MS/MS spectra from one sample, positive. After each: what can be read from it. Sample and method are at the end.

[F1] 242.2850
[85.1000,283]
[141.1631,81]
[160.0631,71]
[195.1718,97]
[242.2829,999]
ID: The ion is C16H36N+. Likely class: Organonitrogen compounds. Eluted at 5.5 min.
Peak formulas, by exact mass: 85.1000: C6H13+ | 141.1631: C10H21+ | 242.2829: C16H36N+ precursor

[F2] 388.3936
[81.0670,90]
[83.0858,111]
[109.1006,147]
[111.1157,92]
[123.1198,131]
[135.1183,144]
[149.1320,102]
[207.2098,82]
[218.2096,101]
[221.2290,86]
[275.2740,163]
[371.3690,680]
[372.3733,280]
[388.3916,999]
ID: The ion is C27H50N+. Likely class: Steroids and steroid derivatives. Eluted at 7.2 min.
Peak formulas, by exact mass: 83.0858: C6H11+ | 109.1006: C8H13+ | 111.1157: C8H15+ | 149.1320: C11H17+ | 207.2098: C15H27+ | 275.2740: C20H35+ | 371.3690: C27H47+ (NH3 lost) | 388.3916: C27H50N+ precursor

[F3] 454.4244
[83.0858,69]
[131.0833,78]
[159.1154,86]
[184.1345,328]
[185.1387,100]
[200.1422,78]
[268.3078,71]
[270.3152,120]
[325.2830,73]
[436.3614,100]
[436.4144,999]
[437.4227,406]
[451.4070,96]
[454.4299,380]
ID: The ion is C28H56NO3+. Eluted at 7.3 min.
Peak formulas, by exact mass: 83.0858: C6H11+ | 270.3152: C18H40N+ | 436.4144: C28H54NO2+ (H2O lost) | 454.4299: C28H56NO3+ precursor

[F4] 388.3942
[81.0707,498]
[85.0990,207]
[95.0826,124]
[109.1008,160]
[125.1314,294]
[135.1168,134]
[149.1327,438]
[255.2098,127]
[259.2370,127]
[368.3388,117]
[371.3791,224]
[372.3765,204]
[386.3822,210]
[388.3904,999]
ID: The ion is C27H50N+. Likely class: Steroids and steroid derivatives. Eluted at 8.4 min.
Peak formulas, by exact mass: 81.0707: C6H9+ | 109.1008: C8H13+ | 125.1314: C9H17+ | 135.1168: C10H15+ | 149.1327: C11H17+ | 372.3765: C27H48+• | 388.3904: C27H50N+ precursor

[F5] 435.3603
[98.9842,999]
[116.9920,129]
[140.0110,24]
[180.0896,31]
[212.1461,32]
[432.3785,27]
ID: Ion C24H52O4P+, likely [M+H]+ of C24H51O4P; structure open. Likely class: Organic phosphoric acids and derivatives. Eluted at 9.1 min.
Structure candidates for C24H51O4P [M+H]+, most likely first: Tris(2-ethylhexyl)phosphate, CCCCC(CC)COP(=O)(OCC(CC)CCCC)OCC(CC)CCCC: 30% | dodecyl dihexyl phosphate, CCCCCCCCCCCCOP(=O)(OCCCCCC)OCCCCCC: 5% | something else: 65%
Peak formulas, by exact mass: 98.9842: H4O4P+

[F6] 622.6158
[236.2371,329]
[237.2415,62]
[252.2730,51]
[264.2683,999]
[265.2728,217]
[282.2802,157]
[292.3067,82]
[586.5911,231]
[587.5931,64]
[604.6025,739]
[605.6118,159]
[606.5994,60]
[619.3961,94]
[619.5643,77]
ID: Lipid: Cer 40:1;O2 (C40H79NO3, [M+H]+). Eluted at 9.9 min.
Peak formulas, by exact mass: 236.2371: C16H30N+ | 264.2683: C18H34N+ | 282.2802: C18H36NO+ | 586.5911: C40H76NO+ (2 H2O lost) | 604.6025: C40H78NO2+ (H2O lost)

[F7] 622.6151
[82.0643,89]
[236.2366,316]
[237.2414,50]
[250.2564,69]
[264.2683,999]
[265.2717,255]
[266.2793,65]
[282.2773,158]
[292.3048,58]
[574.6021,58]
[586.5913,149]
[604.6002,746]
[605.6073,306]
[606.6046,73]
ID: ceramide; Cer 40:1;O2; C40H79NO3; [M+H]+. Eluted at 10.0 min.
Peak formulas, by exact mass: 82.0643: C5H8N+ | 236.2366: C16H30N+ | 264.2683: C18H34N+ | 282.2773: C18H36NO+ | 586.5913: C40H76NO+ (2 H2O lost) | 604.6002: C40H78NO2+ (H2O lost)

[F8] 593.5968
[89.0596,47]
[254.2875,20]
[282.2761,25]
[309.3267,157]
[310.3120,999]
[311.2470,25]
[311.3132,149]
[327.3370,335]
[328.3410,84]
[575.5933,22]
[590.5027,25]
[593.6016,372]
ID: Ion C38H77N2O2+, likely [M+H]+ of C38H76N2O2; structure open. Likely class: Fatty Acyls. Eluted at 10.0 min.
Structure candidates for C38H76N2O2 [M+H]+, most likely first: CCCCCCCCCCCCCCCCCC(=O)NCCNC(=O)CCCCCCCCCCCCCCCCC: 52% | something else: 48%
Peak formulas, by exact mass: 309.3267: C20H41N2+ | 310.3120: C20H40NO+ | 327.3370: C20H43N2O+ | 593.6016: C38H77N2O2+ precursor

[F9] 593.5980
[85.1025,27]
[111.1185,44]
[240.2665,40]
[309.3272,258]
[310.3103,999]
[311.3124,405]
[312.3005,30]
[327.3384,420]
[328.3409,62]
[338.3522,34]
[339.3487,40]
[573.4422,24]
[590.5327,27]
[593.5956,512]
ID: Ion C38H77N2O2+, likely [M+H]+ of C38H76N2O2; structure open. Likely class: Fatty Acyls. Eluted at 10.0 min.
Structure candidates for C38H76N2O2 [M+H]+, most likely first: CCCCCCCCCCCCCCCCCC(=O)NCCNC(=O)CCCCCCCCCCCCCCCCC: 52% | something else: 48%
Peak formulas, by exact mass: 309.3272: C20H41N2+ | 310.3103: C20H40NO+ | 327.3384: C20H43N2O+ | 593.5956: C38H77N2O2+ precursor

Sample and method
Instrument: maXis
Study design: Human fecal swab extracts from a citizen-science cohort were profiled by untargeted LC-MS/MS to explore the stool metabolome. Samples were chosen to contrast antibiotic use history and the number of different plants eaten per week. Swab and solvent blanks were run alongside the samples.
Sample: run type: blank
Data set: AMG 500 09202016
